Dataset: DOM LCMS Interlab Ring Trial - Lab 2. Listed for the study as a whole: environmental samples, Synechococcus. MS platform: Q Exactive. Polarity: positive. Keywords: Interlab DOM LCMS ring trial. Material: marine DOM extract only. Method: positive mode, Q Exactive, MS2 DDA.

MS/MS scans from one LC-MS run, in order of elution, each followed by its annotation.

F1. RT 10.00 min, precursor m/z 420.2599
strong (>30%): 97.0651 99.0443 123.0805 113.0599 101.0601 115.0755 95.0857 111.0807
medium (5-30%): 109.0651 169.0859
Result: Likely formula C20H34O8 ([M+NH4]+, ion C20H38NO8+). Estimated probability 0.94.
Annotated peaks: 169.0859 C9H13O3+; 115.0755 C6H11O2+; 113.0599 C6H9O2+; 111.0807 C7H11O+; 109.0651 C7H9O+; 101.0601 C5H9O2+; 99.0443 C5H7O2+; 97.0651 C6H9O+; 95.0857 C7H11+

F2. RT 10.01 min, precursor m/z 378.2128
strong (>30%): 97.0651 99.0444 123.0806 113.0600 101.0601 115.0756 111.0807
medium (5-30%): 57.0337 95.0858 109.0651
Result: Ion formula C17H32NO8+; adduct and structure open. Estimated probability 0.95.
Annotated peaks: 115.0756 C6H11O2+; 113.0600 C6H9O2+; 111.0807 C7H11O+; 109.0651 C7H9O+; 101.0601 C5H9O2+; 99.0444 C5H7O2+; 97.0651 C6H9O+; 95.0858 C7H11+; 57.0337 C3H5O+
Chance of each structure for C17H28O8 [M+NH4]+: C(OCC(COCC1CO1)(COCC1CO1)COCC1CO1)C1CO1 (0.13); something else (0.87)

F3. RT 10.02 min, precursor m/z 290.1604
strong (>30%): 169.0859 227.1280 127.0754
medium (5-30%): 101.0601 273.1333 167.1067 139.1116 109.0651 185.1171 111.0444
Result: Ion formula C13H24NO6+; adduct and structure open. Estimated probability 0.99.
Annotated peaks: 273.1333 C13H21O6+ loss of NH3; 227.1280 C12H19O4+ loss of CH5NO2; 185.1171 C10H17O3+; 169.0859 C9H13O3+; 167.1067 C10H15O2+; 139.1116 C9H15O+; 127.0754 C7H11O2+; 111.0444 C6H7O2+; 109.0651 C7H9O+; 101.0601 C5H9O2+

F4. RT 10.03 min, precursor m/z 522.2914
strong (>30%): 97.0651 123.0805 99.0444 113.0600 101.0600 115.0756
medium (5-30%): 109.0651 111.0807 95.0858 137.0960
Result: Ion C24H44NO11+; neutral C24H40O11, RDBE 5; structure open.
Annotated peaks: 115.0756 C6H11O2+; 113.0600 C6H9O2+; 111.0807 C7H11O+; 109.0651 C7H9O+; 101.0600 C5H9O2+; 99.0444 C5H7O2+; 97.0651 C6H9O+; 95.0858 C7H11+

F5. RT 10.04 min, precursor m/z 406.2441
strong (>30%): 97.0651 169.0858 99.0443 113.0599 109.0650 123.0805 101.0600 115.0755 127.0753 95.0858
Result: Likely formula C19H32O8 ([M+NH4]+, ion C19H36NO8+). Estimated probability 0.90.
Annotated peaks: 169.0858 C9H13O3+; 127.0753 C7H11O2+; 115.0755 C6H11O2+; 113.0599 C6H9O2+; 109.0650 C7H9O+; 101.0600 C5H9O2+; 99.0443 C5H7O2+; 97.0651 C6H9O+; 95.0858 C7H11+

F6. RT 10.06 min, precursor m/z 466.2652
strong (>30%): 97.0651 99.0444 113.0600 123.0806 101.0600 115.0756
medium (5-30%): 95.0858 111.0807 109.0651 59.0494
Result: Likely formula C21H36O10 ([M+NH4]+, ion C21H40NO10+). Estimated probability 0.91.
Annotated peaks: 115.0756 C6H11O2+; 113.0600 C6H9O2+; 111.0807 C7H11O+; 109.0651 C7H9O+; 101.0600 C5H9O2+; 99.0444 C5H7O2+; 97.0651 C6H9O+; 95.0858 C7H11+; 59.0494 C3H7O+

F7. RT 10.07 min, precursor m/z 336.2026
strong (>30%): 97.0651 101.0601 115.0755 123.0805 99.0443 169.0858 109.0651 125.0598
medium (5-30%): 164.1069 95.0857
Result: Ion formula C15H30NO7+; adduct and structure open. Estimated probability 0.98.
Annotated peaks: 169.0858 C9H13O3+; 164.1069 C10H14NO+; 125.0598 C7H9O2+; 115.0755 C6H11O2+; 109.0651 C7H9O+; 101.0601 C5H9O2+; 99.0443 C5H7O2+; 97.0651 C6H9O+; 95.0857 C7H11+

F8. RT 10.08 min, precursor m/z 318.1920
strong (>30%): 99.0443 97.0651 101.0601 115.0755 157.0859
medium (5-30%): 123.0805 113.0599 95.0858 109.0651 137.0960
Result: Ion formula C15H28NO6+; adduct and structure open. Estimated probability 0.98.
Annotated peaks: 157.0859 C8H13O3+; 115.0755 C6H11O2+; 113.0599 C6H9O2+; 109.0651 C7H9O+; 101.0601 C5H9O2+; 99.0443 C5H7O2+; 97.0651 C6H9O+; 95.0858 C7H11+

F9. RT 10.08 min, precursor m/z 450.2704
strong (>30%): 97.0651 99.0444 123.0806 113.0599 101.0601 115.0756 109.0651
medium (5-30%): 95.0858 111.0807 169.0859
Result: Likely formula C21H36O9 ([M+NH4]+, ion C21H40NO9+). Estimated probability 0.97.
Annotated peaks: 169.0859 C9H13O3+; 115.0756 C6H11O2+; 113.0599 C6H9O2+; 111.0807 C7H11O+; 109.0651 C7H9O+; 101.0601 C5H9O2+; 99.0444 C5H7O2+; 97.0651 C6H9O+; 95.0858 C7H11+

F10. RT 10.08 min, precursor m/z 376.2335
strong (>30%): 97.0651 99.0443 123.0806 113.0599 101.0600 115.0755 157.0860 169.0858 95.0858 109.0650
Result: Likely formula C18H30O7 ([M+NH4]+, ion C18H34NO7+). Estimated probability 0.95.
Annotated peaks: 169.0858 C9H13O3+; 157.0860 C8H13O3+; 115.0755 C6H11O2+; 113.0599 C6H9O2+; 109.0650 C7H9O+; 101.0600 C5H9O2+; 99.0443 C5H7O2+; 97.0651 C6H9O+; 95.0858 C7H11+

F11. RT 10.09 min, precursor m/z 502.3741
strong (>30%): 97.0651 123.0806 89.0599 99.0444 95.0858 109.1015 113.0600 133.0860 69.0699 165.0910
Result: Ion formula probably C27H52NO7+. Estimated probability 0.72.
Annotated peaks: 165.0910 C10H13O2+; 113.0600 C6H9O2+; 109.1015 C8H13+; 99.0444 C5H7O2+; 97.0651 C6H9O+; 95.0858 C7H11+; 69.0699 C5H9+

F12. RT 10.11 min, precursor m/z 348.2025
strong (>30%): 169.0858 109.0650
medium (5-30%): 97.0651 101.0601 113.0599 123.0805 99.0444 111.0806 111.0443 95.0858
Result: Likely formula C16H26O7 ([M+NH4]+, ion C16H30NO7+). Estimated probability 0.96.
Annotated peaks: 169.0858 C9H13O3+; 113.0599 C6H9O2+; 111.0806 C7H11O+; 111.0443 C6H7O2+; 109.0650 C7H9O+; 101.0601 C5H9O2+; 99.0444 C5H7O2+; 97.0651 C6H9O+; 95.0858 C7H11+
